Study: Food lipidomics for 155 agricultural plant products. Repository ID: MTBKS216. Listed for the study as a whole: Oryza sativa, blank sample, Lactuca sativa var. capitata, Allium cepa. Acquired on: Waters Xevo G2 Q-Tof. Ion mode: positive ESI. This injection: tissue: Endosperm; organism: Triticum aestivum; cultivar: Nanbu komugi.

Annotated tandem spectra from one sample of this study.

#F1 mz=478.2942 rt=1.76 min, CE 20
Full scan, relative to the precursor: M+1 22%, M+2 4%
strong (>30%): 123.1169 [C9H15+] 224.2247 337.2610 337.2718 [C21H37O3+] 337.2866 [C18H42O3P+] 338.2684 [C20H36NO3+]
medium (5-30%): 110.1066 120.0908 124.1234 127.0701 142.0300 147.1196 155.0159 162.1445 195.1374 [C12H19O2+] 201.1588 232.0462 319.2559 337.1668
-> [M+H]+ of LPE 18:2, C23H44NO7P (rule-based lipid annotation).

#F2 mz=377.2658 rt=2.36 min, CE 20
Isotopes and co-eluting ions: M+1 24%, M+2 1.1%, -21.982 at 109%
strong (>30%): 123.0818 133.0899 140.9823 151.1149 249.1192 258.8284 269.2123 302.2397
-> No annotation.

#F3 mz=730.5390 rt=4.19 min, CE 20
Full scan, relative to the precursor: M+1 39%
strong (>30%): 601.5197 [C39H69O4+] 602.5223
medium (5-30%): 603.5238
weak (<5%): 109.1009 [C8H13+] 121.0989 121.1060 123.1167 135.1193 149.1367 169.0200 169.0291 184.0702 263.2345 265.2524 337.2661 433.2641 601.4207 602.4565 603.5514
-> The ion is C40H77NO8P+. Likely class: Glycerophospholipids.
Structure candidates for C40H73O8P [M+NH4]+, most likely first: CCCCCC=CCC=CCCCCCCCC(=O)OC(COC(=O)CCCCCCCC=CCCCCCCCC)COP(=O)(O)OC, p=0.30; none of these, p=0.70

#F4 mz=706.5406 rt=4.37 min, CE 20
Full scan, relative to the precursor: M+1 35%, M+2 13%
strong (>30%): 577.5203 [C37H69O4+] 578.5288 [C33H73NO4P+]
medium (5-30%): 578.6419 579.5310
weak (<5%): 109.1003 123.1174 167.1479 169.0281 239.2248 239.2423 247.2415 265.2621 416.8600 579.3923
-> The ion is C38H77NO8P+. Likely class: Glycerophospholipids.

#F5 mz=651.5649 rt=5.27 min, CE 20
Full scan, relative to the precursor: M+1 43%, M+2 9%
strong (>30%): 127.0760 [C7H11O2+] 249.1124 [C14H17O4+] 263.2381 [C18H31O+] 282.2863 337.2754 [C21H37O3+] 575.4855 614.5435
-> The ion is C39H75N2O5+. This ion alone may not settle the call.
